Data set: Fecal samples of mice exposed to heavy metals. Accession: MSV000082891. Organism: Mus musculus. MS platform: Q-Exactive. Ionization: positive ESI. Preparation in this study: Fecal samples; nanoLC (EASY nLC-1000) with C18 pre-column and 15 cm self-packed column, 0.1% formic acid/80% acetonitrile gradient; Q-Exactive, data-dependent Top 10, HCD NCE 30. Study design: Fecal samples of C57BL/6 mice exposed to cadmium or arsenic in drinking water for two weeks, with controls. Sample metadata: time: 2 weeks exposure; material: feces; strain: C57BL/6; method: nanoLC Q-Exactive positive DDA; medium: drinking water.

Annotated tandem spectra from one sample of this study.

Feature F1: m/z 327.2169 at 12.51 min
81.0707/64 = C6H9+ | 95.0863/48 = C7H11+ | 97.0655/60 = C6H9O+ | 99.0812/42 = C6H11O+ | 107.0862/48 = C8H11+ | 109.1018/40 = C8H13+ | 123.0810/41 = C8H11O+ | 125.0967/49 = C8H13O+ | 273.1858/65 = C18H25O2+ (3 H2O lost) | 291.1969/100 = C18H27O3+ (2 H2O lost)
Assignment: Ion C18H31O5+, likely [M+H]+ of C18H30O5; structure open. Estimated probability 0.78.

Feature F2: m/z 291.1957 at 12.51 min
81.0707/100 = C6H9+ | 93.0706/44 = C7H9+ | 95.0863/52 = C7H11+ | 105.0706/45 = C8H9+ | 109.0654/85 = C7H9O+ | 119.0862/45 = C9H11+ | 121.0653/49 = C8H9O+ | 135.0810/56 = C9H11O+ | 273.1862/51 = C18H25O2+ (H2O lost) | 291.1962/82 = precursor
Assignment: Composition C18H27O3+; not identified further. Estimated probability 1.00.

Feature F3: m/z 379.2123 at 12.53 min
121.1017/9 = C9H13+ | 145.1017/10 = C11H13+ | 173.0967/21 = C12H13O+ | 175.1124/11 = C12H15O+ | 191.1072/100 = C12H15O2+ | 259.1333/7 = C16H19O3+ | 277.1445/10 = C16H21O4+ | 325.1811/10 = C21H25O3+ (3 H2O lost) | 343.1915/26 = C21H27O4+ (2 H2O lost) | 361.2022/19 = C21H29O5+ (H2O lost)
Assignment: Composition C21H31O6+; not identified further. Estimated probability 0.98.

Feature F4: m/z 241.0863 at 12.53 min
93.0706/4 = C7H9+ | 107.0497/100 = C7H7O+ | 111.0811/4 | 121.1017/8 | 135.1173/5 | 137.0965/13 | 177.1280/26 | 195.1386/28 | 223.1332/7 | 241.0863/7 = precursor
Assignment: Composition C15H13O3+; not identified further. Estimated probability 0.98.
Structure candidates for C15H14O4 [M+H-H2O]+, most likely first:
  0.14 tetrahydrodaidzein, Oc1ccc(C2COc3cc(O)ccc3C2O)cc1
  0.86 something else

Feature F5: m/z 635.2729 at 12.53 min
124.0762/69 = C7H10NO+ | 148.0761/100 = C9H10NO+ | 243.1136/6 = C14H15N2O2+ | 271.1450/47 = C16H19N2O2+ | 285.1242/10 = C16H17N2O3+ | 303.1349/84 = C16H19N2O4+ | 406.1771/5 = C23H24N3O4+ | 448.1882/14 = C25H26N3O5+ | 449.1960/7 = C22H29N2O8+ | 474.1676/7 = C26H24N3O6+
Assignment: Ion C33H39N4O9+, likely [M+H]+ of C33H38N4O9; structure open. Estimated probability 0.99.

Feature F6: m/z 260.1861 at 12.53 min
62.0610/22 = C2H8NO+ | 86.0972/16 = C5H12N+ | 95.0863/10 = C7H11+ | 97.0655/7 = C6H9O+ | 130.0505/13 = C5H8NO3+ | 179.1074/10 = C11H15O2+ (C2H11NO2 lost) | 196.1335/7 = C11H18NO2+ (C2H8O2 lost) | 224.1652/59 = C13H22NO2+ (2 H2O lost) | 242.1757/100 = C13H24NO3+ (H2O lost) | 243.1234/9
Assignment: Composition C13H26NO4+; not identified further. Estimated probability 0.99.

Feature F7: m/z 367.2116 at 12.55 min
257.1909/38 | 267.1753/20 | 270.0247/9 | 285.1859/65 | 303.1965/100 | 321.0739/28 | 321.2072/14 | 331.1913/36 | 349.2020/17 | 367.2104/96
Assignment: No annotation.

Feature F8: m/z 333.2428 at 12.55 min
81.0707/44 = C6H9+ | 107.0862/57 = C8H11+ | 121.1018/41 = C9H13+ | 145.1017/34 = C11H13+ | 147.1173/40 = C11H15+ | 159.1174/36 = C12H15+ | 161.1330/41 = C12H17+ | 255.2115/69 = C19H27+ (C2H6O3 lost) | 279.2119/37 = C21H27+ (3 H2O lost) | 297.2222/100 = C21H29O+ (2 H2O lost)
Assignment: Ion C21H33O3+, likely [M+H]+ of C21H32O3; structure open. Estimated probability 0.92.
Structure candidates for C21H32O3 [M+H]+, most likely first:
  0.30 11alpha-Hydroxy-5beta-pregnane-3,20-dione, CC(=O)C1CCC2C3CCC4CC(=O)CCC4(C)C3C(O)CC12C
  0.13 CC(=O)C1CCC2C3CCC4CC(O)CCC4(C)C3C3OC3C12C
  0.05 12-hydroxypregnane-3,20-dione, CC(=O)C1CCC2C3CCC4CC(=O)CCC4(C)C3CC(O)C12C
  0.03 5beta-dihydrodeoxycorticosterone, CC12CCC(=O)CC1CCC1C2CCC2(C)C(C(=O)CO)CCC12
  0.49 something else

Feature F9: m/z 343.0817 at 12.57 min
209.0604/26 = C14H9O2+ | 223.0759/37 = C15H11O2+ | 235.0759/47 = C16H11O2+ | 237.0552/32 = C15H9O3+ | 251.0709/73 = C16H11O3+ (C2H4O4 lost) | 253.0866/34 = C16H13O3+ (C2H2O4 lost) | 255.0658/43 = C15H11O4+ (C3H4O3 lost) | 263.0710/39 = C17H11O3+ (CH4O4 lost) | 279.0659/100 = C17H11O4+ (CH2O2 + H2O lost) | 283.0610/44 = C16H11O5+ (C2H4O2 lost)
Assignment: Composition C18H15O7+; not identified further. Estimated probability 0.95.

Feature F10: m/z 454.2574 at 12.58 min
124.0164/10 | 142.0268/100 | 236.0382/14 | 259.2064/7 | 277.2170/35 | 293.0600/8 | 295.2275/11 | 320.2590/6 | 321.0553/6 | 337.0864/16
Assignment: Unknown.

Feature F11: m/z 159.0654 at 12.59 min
57.0345/98 = C3H5O+ | 69.0709/49 = C5H9+ (C2H2O4 lost) | 70.0742/39 | 81.0708/65 = C6H9+ (CH2O4 lost) | 95.0863/65 | 99.0448/26 = C5H7O2+ (C2H4O2 lost) | 99.0812/83 | 113.9644/30 | 141.0916/27 | 159.0660/100 = precursor
Assignment: Composition C7H11O4+; not identified further. Estimated probability 0.99.

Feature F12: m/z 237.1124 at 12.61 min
81.0707/30 = C6H9+ | 83.0499/54 = C5H7O+ | 135.0445/32 = C8H7O2+ | 149.0966/47 = C10H13O+ (C3H4O3 lost) | 153.0551/44 = C8H9O3+ (C5H8O lost) | 177.0916/77 = C11H13O2+ (C2H4O2 lost) | 179.0708/46 = C10H11O3+ (C3H6O lost) | 191.1070/100 = C12H15O2+ (CH2O2 lost) | 219.1022/76 = C13H15O3+ (H2O lost) | 237.1125/41 = precursor
Assignment: Composition C13H17O4+; not identified further. Estimated probability 1.00.
